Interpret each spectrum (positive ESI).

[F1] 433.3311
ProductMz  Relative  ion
71.086  999  C5H11+
85.102  702  C6H13+
149.023  695  C8H5O3+
57.071  559  C4H9+
55.982  44
89.924  41
193.114  40
102.023  40
-> The ion is C27H45O4+. Likely class: Benzene and substituted derivatives. (p = 1.00). Eluted at 9 s.

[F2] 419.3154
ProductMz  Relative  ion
71.086  999  C5H11+
149.023  792  C8H5O3+
85.102  514  C6H13+
57.071  428  C4H9+
167.034  33
-> The ion is C26H43O4+. Likely class: Benzene and substituted derivatives. (p = 1.00). Eluted at 18 s.

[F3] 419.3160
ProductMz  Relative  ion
71.086  999  C5H11+
149.023  966  C8H5O3+
85.102  560  C6H13+
57.071  464  C4H9+
167.034  22
376.682  22
-> The ion is C26H43O4+. Likely class: Benzene and substituted derivatives. (p = 1.00). Eluted at 63 s.

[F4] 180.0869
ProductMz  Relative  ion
126.055  999  C6H8NO2+ loss of 3 H2O
144.066  674  C6H10NO3+ loss of 2 H2O
98.060  552  C5H8NO+ loss of CH6O4
174.985  488
60.045  408  C2H6NO+
162.076  363  C6H12NO4+ loss of H2O
102.055  324  C4H8NO2+ loss of C2H6O3
80.050  254  C5H6N+
137.987  235
108.045  200  C6H6NO+ loss of H8O4
-> C6H14NO5+; most likely C6H13NO5 as [M+H]+. No structure assigned. (p = 0.98). Eluted at 67 s.
Candidates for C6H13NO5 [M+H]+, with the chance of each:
- 6% azepane-2,3,4,5,6-pentol, OC1CNC(O)C(O)C(O)C1O
- 4% Nojirimycin, OCC1NC(O)C(O)C(O)C1O
- 4% 5-[(1S)-1,2-dihydroxyethyl]pyrrolidine-2,3,4-triol, OCC(O)C1NC(O)C(O)C1O
- 86% not listed

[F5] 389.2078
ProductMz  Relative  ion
389.207  999  C21H29N2O5+ (precursor)
254.139  962  C13H20NO4+
371.197  824  C21H27N2O4+ loss of H2O
160.076  483  C10H10NO+
212.128  191  C11H18NO3+
296.150  109  C15H22NO5+ loss of C6H7N
144.081  101  C10H10N+
132.081  84  C9H10N+
236.128  73  C13H18NO3+
94.066  72  C6H8N+
-> C21H29N2O5+; most likely C21H28N2O5 as [M+H]+. No structure assigned. Likely class: Yohimbine alkaloids. (p = 0.98). Eluted at 85 s.
Candidates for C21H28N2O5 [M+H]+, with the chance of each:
- 13% COC(=O)C1C(O)CCC2CN3CC(O)C4(Nc5ccccc5C4O)C3CC21 (in silico)
- 5% CCC1CN(CCC(=O)c2ccccc2N)C(=O)CC1C(=COC)C(=O)OC
- 82% not listed

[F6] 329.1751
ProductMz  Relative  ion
83.050  999  C5H7O+
89.060  123
303.320  115
227.107  86  C15H15O2+
69.034  73  C4H5O+
157.102  72  C12H13+
311.165  71  C20H23O3+ loss of H2O
199.111  67
143.916  67
55.055  65  C4H7+
-> The ion is C20H25O4+. Likely class: Prenol lipids. (p = 0.99). Eluted at 130 s.

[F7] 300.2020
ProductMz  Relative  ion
89.060  999  C4H9O2+
133.086  466  C6H13O3+
250.949  101
74.097  95
177.112  91
283.176  81  C12H27O7+ loss of NH3
268.947  73
294.871  70
248.959  70
244.885  64
-> The ion is C12H30NO7+. This ion alone may not settle the call. (p = 0.94). Eluted at 132 s.

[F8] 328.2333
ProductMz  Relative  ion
89.060  999  C4H9O2+
133.086  464  C6H13O3+
177.112  161  C8H17O4+
303.329  156
250.971  143
283.174  128
90.064  121
74.097  108
106.066  68
134.089  67
-> C14H34NO7+; most likely C14H30O7 as [M+NH4]+. No structure assigned. Likely class: Organooxygen compounds. (p = 0.91). Eluted at 138 s.
Candidates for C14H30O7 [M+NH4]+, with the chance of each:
- 48% CCOCCOCCOCCOCCOCCOCCO
- 3% CCC(O)COCCOCCOCCOCCOCCO
- 49% not listed

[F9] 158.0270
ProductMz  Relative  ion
158.027  999  C6H8NO2S+ (precursor)
68.050  516  C4H6N+ loss of C2H2O2S
112.022  182  C5H6NS+ loss of CH2O2
125.003  27
59.967  13
-> The ion is C6H8NO2S+. (p = 1.00). Eluted at 141 s.

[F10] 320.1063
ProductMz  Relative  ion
186.046  999  C7H10N2O2S+•
106.065  760  C7H8N+
72.999  498
185.038  332  C7H9N2O2S+
162.037  256  C9H8NS+
286.053  209
167.027  167  C7H7N2OS+
133.076  146  C8H9N2+
134.060  140  C8H8NO+
161.071  106  C9H9N2O+
-> C15H18N3O3S+; most likely C15H17N3O3S as [M+H]+. No structure assigned. (p = 0.88). Eluted at 142 s.

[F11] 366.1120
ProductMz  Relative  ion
106.065  999  C7H8N+
164.053  157  C9H10NS+
114.055  139  C5H8NO2+
209.074  122  C10H13N2OS+
70.066  101  C4H8N+
158.027  84  C6H8NO2S+
134.060  78  C8H8NO+
151.087  60  C8H11N2O+
128.053  55  C6H10NS+
172.043  53  C7H10NO2S+
-> C16H20N3O5S+; most likely C16H19N3O5S as [M+H]+. No structure assigned. Likely class: Carboxylic acids and derivatives. (p = 0.94). Eluted at 150 s.
Candidates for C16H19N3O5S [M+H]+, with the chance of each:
- 24% CC1=C(C(=O)O)NC(C(NC(=O)C(N)c2ccccc2)C(=O)O)SC1
- 4% CC1CSC2C(NC(=O)C(N)c3ccccc3)C(=O)N2C1(O)C(=O)O
- 72% not listed

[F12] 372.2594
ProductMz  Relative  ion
89.060  999  C4H9O2+
133.086  601  C6H13O3+
177.112  167  C8H17O4+
218.216  158
327.201  110  C14H31O8+ loss of C2H7N
74.097  108
91.058  98
103.039  56  C4H7O3+
107.070  48  C4H11O3+
303.334  44
-> C16H38NO8+; most likely C16H34O8 as [M+NH4]+. No structure assigned. Likely class: Organooxygen compounds. (p = 0.96). Eluted at 151 s.
Candidates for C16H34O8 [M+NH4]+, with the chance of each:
- 30% CCOCCOCCOCCOCCOCCOCCOCCO
- 70% not listed

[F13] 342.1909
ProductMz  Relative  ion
182.081  999  C9H12NO3+
214.107  765  C10H16NO4+
310.165  256  C16H24NO5+ loss of CH4O
342.191  180  C17H28NO6+ (precursor)
81.070  145  C6H9+
168.066  141  C8H10NO3+
110.097  139  C7H12N+
143.070  112  C7H11O3+
164.071  111  C9H10NO2+
154.086  103  C8H12NO2+
-> The ion is C17H28NO6+. (p = 1.00). Eluted at 179 s.

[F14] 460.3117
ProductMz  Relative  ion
89.060  999  C4H9O2+
133.086  543  C6H13O3+
177.112  162  C8H17O4+
144.042  34
291.076  31
-> C20H46NO10+; most likely C20H42O10 as [M+NH4]+. No structure assigned. Likely class: Organooxygen compounds. (p = 0.98). Eluted at 184 s.
Candidates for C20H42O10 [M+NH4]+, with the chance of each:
- 48% OCCOCCOCCOCCOCCCCOCCOCCOCCOCCO
- 8% PEG-10EO, CCOCCOCCOCCOCCOCCOCCOCCOCCOCCO
- 44% not listed

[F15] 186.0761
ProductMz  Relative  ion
168.066  999  C8H10NO3+ loss of H2O
96.081  305  C6H10N+ loss of C2H2O4
122.060  264  C7H8NO+ loss of CH2O2 + H2O
186.076  191  C8H12NO4+ (precursor)
124.076  174  C7H10NO+ loss of CH2O3
94.066  76  C6H8N+ loss of C2H4O4
150.055  68  C8H8NO2+ loss of 2 H2O
140.071  58  C7H10NO2+ loss of CH2O2
55.935  33
181.029  30
-> The ion is C8H12NO4+. (p = 1.00). Eluted at 198 s.

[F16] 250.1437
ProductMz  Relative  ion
81.070  999  C6H9+
124.076  676  C7H10NO+
142.086  587  C7H12NO2+
250.144  482  C14H20NO3+ (precursor)
170.081  401  C8H12NO3+ loss of C6H8
148.076  322  C9H10NO+
232.134  301  C14H18NO2+ loss of H2O
140.071  290  C7H10NO2+
109.065  288  C7H9O+
111.044  207  C6H7O2+
-> The ion is C14H20NO3+. (p = 1.00). Eluted at 198 s.

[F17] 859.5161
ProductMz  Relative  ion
142.123  999  C8H16NO+
174.113  979  C8H16NO3+
101.060  531  C5H9O2+
83.050  426  C5H7O+
98.097  267  C6H12N+
88.076  215  C4H10NO+
145.086  192  C7H13O3+
156.102  108  C8H14NO2+
116.071  102  C5H10NO2+
127.076  97  C7H11O2+
-> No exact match. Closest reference: Spiramycin, COC1C(O)CC(=O)OC(C)CC=CC=CC(OC2CCC(N(C)C)C(C)O2)C(C)CC(CC=O)C1OC1OC(C)C(OC2CC(C)(O)C(O)C(C)O2)C(N(C)C)C1O ([M+H]+ 843.5213), shifted by +15.9949 (+O). Ion C43H75N2O15+, neutral C43H74N2O15. Most simply an extra oxygen (hydroxylated or oxidized form), position undetermined. The formula is firmer than the structure. Eluted at 198 s.

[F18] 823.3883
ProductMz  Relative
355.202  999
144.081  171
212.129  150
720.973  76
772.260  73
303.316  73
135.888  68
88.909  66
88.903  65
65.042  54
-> Unknown. Eluted at 219 s.

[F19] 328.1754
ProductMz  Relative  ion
200.092  999  C9H14NO4+
182.081  869  C9H12NO3+
168.066  291  C8H10NO3+
122.060  205  C7H8NO+
150.055  137  C8H8NO2+
93.070  135  C7H9+
111.081  72  C7H11O+
140.071  58  C7H10NO2+
328.175  52  C16H26NO6+ (precursor)
67.055  47  C5H7+
-> The ion is C16H26NO6+. Likely class: Carboxylic acids and derivatives. (p = 1.00). Eluted at 225 s.

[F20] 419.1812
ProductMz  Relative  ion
401.171  999  C21H25N2O6+ loss of H2O
383.160  430  C21H23N2O5+ loss of 2 H2O
71.086  336  C5H11+
149.023  274  C8H5O3+
257.128  236  C15H17N2O2+
85.102  191  C6H13+
160.076  163  C10H10NO+
57.071  144  C4H9+
419.181  132  C21H27N2O7+ (precursor)
341.150  117  C19H21N2O4+ loss of C2H6O3
-> The ion is C21H27N2O7+. (p = 0.92). Eluted at 225 s.

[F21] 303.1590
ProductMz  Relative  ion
241.159  999  C17H21O+ loss of CH2O3
239.143  573  C17H19O+ loss of CH2O2 + H2O
257.153  556  C17H21O2+ loss of CH2O2
285.149  515  C18H21O3+ loss of H2O
145.101  321  C11H13+
267.138  234  C18H19O2+ loss of 2 H2O
169.101  213  C13H13+
223.148  212  C17H19+ loss of CH4O4
221.133  211  C17H17+ loss of CH6O4
157.101  200  C12H13+
-> The ion is C18H23O4+. (p = 1.00). Eluted at 239 s.

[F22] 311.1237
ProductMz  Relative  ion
136.039  999  C7H6NO2+
178.050  683  C9H8NO3+
154.050  251  C7H8NO3+
160.039  226  C9H6NO2+
196.060  200  C9H10NO4+
116.071  150  C5H10NO2+
134.081  105  C5H12NO3+
251.103  72  C12H15N2O4+ loss of C2H4O2
275.103  56  C14H15N2O4+ loss of 2 H2O
293.113  49  C14H17N2O5+ loss of H2O
-> C14H19N2O6+; most likely C14H18N2O6 as [M+H]+. No structure assigned. (p = 1.00). Eluted at 249 s.
Candidates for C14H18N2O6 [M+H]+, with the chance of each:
- 14% COC(=O)C(NC(=O)c1cccc(NC(C)=O)c1O)C(C)O (in silico)
- 86% not listed

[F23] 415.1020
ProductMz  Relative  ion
361.070  999  C21H13O6+ loss of 3 H2O
321.076  987  C19H13O5+ loss of C2H6O4
346.047  671
306.052  157  C18H10O5+•
333.076  152  C20H13O5+ loss of CH6O4
379.080  106
135.044  51  C8H7O2+
315.066  39
174.113  35
351.085  34
-> The ion is C21H19O9+. Likely class: Naphthacenes. (p = 0.99). Eluted at 288 s.

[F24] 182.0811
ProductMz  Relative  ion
122.060  999  C7H8NO+ loss of C2H4O2
182.081  959  C9H12NO3+ (precursor)
94.066  360  C6H8N+ loss of C3H4O3
150.055  347  C8H8NO2+ loss of CH4O
168.065  244  C8H10NO3+ loss of CH2
123.068  177  C7H9NO+•
139.982  104
138.091  84  C8H12NO+ loss of CO2
116.966  81
154.086  79  C8H12NO2+ loss of CO
-> The ion is C9H12NO3+. (p = 0.99). Eluted at 293 s.

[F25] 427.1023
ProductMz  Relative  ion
321.076  999  C19H13O5+
349.071  510  C20H13O6+ loss of C2H6O3
306.052  400  C18H10O5+•
377.065  320  C21H13O7+ loss of CH6O2
363.086  224  C21H15O6+ loss of CH2O2 + H2O
330.052  144
348.061  143
325.070  137  C18H13O6+
320.069  135  C19H12O5+•
331.061  134  C20H11O5+ loss of C2H8O4
-> The ion is C22H19O9+. (p = 1.00). Eluted at 311 s.

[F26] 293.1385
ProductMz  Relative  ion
153.091  999  C9H13O2+
107.086  452  C8H11+
135.080  428  C9H11O+
229.123  140  C15H17O2+ loss of CH2O2 + H2O
109.102  130  C8H13+
125.096  116  C8H13O+
159.117  100  C12H15+
293.138  98  C16H21O5+ (precursor)
183.117  80  C14H15+
149.023  75  C8H5O3+
-> C16H21O5+; most likely C16H20O5 as [M+H]+. No structure assigned. (p = 0.89). Eluted at 333 s.

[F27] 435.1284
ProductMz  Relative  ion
185.060  999  C12H9O2+
229.050  457  C13H9O4+
109.065  315  C7H9O+
83.049  121  C5H7O+
89.060  91  C4H9O2+
174.113  83
173.059  67  C11H9O2+
199.038  67
81.070  60  C6H9+
320.797  56
-> The ion is C21H23O10+. (p = 0.93). Eluted at 353 s.
Candidates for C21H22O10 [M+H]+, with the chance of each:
- 13% CC1OCC2OC(OC3c4cc5c(cc4C=C4C(=O)OCC43)OCO5)C(O)C(O)C2O1 (in silico)
- 87% not listed

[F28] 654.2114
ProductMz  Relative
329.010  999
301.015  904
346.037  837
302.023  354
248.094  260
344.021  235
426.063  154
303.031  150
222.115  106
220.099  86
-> No confident match or formula. Eluted at 379 s.

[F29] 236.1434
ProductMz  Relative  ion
236.143  999  C17H18N+ (precursor)
179.085  341  C14H11+ loss of C3H7N
205.101  295  C16H13+ loss of CH5N
141.070  211  C11H9+ loss of C6H9N
70.066  110  C4H8N+
213.922  46
207.117  45  C16H15+ loss of CH3N
94.066  41  C6H8N+
108.081  39  C7H10N+
178.077  39  C14H10+•
-> C17H18N+; most likely C17H17N as [M+H]+. No structure assigned. (p = 0.74). Eluted at 397 s.

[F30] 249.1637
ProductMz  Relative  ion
193.101  999  C15H13+ loss of C4H8
249.165  560  C19H21+ (precursor)
57.071  437  C4H9+
83.086  182  C6H11+
178.078  126  C14H10+•
207.117  110  C16H15+ loss of C3H6
179.085  99  C14H11+ loss of C5H10
141.070  83  C11H9+
221.133  43  C17H17+ loss of C2H4
69.071  39
-> The ion is C19H21+. (p = 0.99). Eluted at 398 s.

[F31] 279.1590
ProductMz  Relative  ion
221.081  999  C12H13O4+ loss of C4H10
201.128  428  C14H17O+ loss of C2H6O3
183.117  366  C14H15+ loss of C2H8O4
159.117  327  C12H15+
279.159  315  C16H23O4+ (precursor)
229.122  230  C15H17O2+ loss of CH6O2
195.065  190  C10H11O4+ loss of C6H12
105.070  164  C8H9+
161.132  150  C12H17+
173.132  147  C13H17+
-> The ion is C16H23O4+. (p = 1.00). Eluted at 403 s.

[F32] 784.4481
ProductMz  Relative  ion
109.065  999  C7H9O+
174.113  347  C8H16NO3+
83.050  258  C5H7O+
85.065  92  C5H9O+
229.144  67  C12H21O4+
88.076  63  C4H10NO+
57.071  54  C4H9+
156.102  49  C8H14NO2+
218.092  46
116.071  31
-> Niddamycin B, COC1C(O)CC(=O)OC(C)CC=CC=CC(=O)C(C)CC(CC=O)C1OC1OC(C)C(OC2CC(C)(O)C(OC(=O)CC(C)C)C(C)O2)C(N(C)C)C1O or a close isomer (C40H65NO14, [M+H]+). (p = 0.95). Eluted at 404 s.
Candidates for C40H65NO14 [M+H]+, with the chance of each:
- 41% Niddamycin B, COC1C(O)CC(=O)OC(C)CC=CC=CC(=O)C(C)CC(CC=O)C1OC1OC(C)C(OC2CC(C)(O)C(OC(=O)CC(C)C)C(C)O2)C(N(C)C)C1O
- 59% not listed

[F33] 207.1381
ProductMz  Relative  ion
109.065  999  C7H9O+ loss of C6H10O
111.081  785  C7H11O+ loss of C6H8O
207.138  570  C13H19O2+ (precursor)
189.127  495  C13H17O+ loss of H2O
147.117  387  C11H15+ loss of C2H4O2
149.096  311  C10H13O+ loss of C3H6O
165.127  302  C11H17O+ loss of C2H2O
97.065  284  C6H9O+
151.075  235  C9H11O2+ loss of C4H8
115.964  230
-> The ion is C13H19O2+. (p = 1.00). Eluted at 406 s.

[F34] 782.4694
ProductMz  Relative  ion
109.065  999  C7H9O+
174.113  381  C8H16NO3+
83.050  244  C5H7O+
99.081  106  C6H11O+
243.160  81  C13H23O4+
88.076  70  C4H10NO+
71.086  62  C5H11+
81.070  40  C6H9+
156.102  26
98.097  26
-> The ion is C41H68NO13+. (p = 0.99). Eluted at 412 s.

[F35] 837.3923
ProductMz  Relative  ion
99.092  999  C5H11N2+
371.135  747
97.077  653  C5H9N2+
101.108  450  C5H13N2+
151.076  361  C9H11O2+
163.112  302  C11H15O+
123.081  293  C8H11O+
107.086  291  C8H11+
95.086  274  C7H11+
135.081  176  C9H11O+
-> C43H57N4O13+; most likely C43H56N4O13 as [M+H]+. No structure assigned. (p = 0.93). Eluted at 413 s.

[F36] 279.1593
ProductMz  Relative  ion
201.127  999  C14H17O+ loss of C2H6O3
159.117  975  C12H15+
183.117  896  C14H15+ loss of C2H8O4
229.122  726  C15H17O2+ loss of CH6O2
219.138  665  C14H19O2+ loss of C2H4O2
279.159  406  C16H23O4+ (precursor)
173.133  400  C13H17+
161.133  381  C12H17+
105.070  346  C8H9+
131.086  333  C10H11+
-> Level 3: related to the [M+H-H2O]+ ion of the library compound, C=C1C(=O)OC2C1CCC(C)C(CCC(=O)O)C2(C)O, with +CH2 (+14.0157 Da). Ion formula C16H23O4+. Probably one more CH2 (methylated form or homolog); the site is not known. The formula is firmer than the structure. Eluted at 424 s.

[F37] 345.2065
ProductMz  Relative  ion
327.195  999  C21H27O3+ loss of H2O
159.080  385  C11H11O+
199.112  348  C14H15O+
345.205  338  C21H29O4+ (precursor)
285.149  316  C18H21O3+ loss of C3H8O
239.143  286  C17H19O+
133.065  265  C9H9O+
145.065  217  C10H9O+
217.122  214  C14H17O2+
281.190  124  C20H25O+ loss of CH2O2 + H2O
-> The ion is C21H29O4+. (p = 1.00). Eluted at 482 s.

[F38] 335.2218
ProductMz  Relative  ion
271.206  999  C19H27O+ loss of CH2O2 + H2O
219.101  466  C13H15O3+
289.215  420  C19H29O2+ loss of CH2O2
173.096  350  C12H13O+
147.117  181  C11H15+
109.102  157  C8H13+
243.211  149  C18H27+ loss of C2H4O4
175.112  133  C12H15O+
121.101  126  C9H13+
123.117  118  C9H15+
-> C20H31O4+; most likely C20H30O4 as [M+H]+. No structure assigned. (p = 0.87). Eluted at 495 s.

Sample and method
Acquired on: Q Exactive HF
Preparation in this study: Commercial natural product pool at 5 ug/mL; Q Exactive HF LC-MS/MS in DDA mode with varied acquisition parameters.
Dose: 5 ug/mL
Method: DDA, AGC target 5E6
Material: commercial natural products pool
Study: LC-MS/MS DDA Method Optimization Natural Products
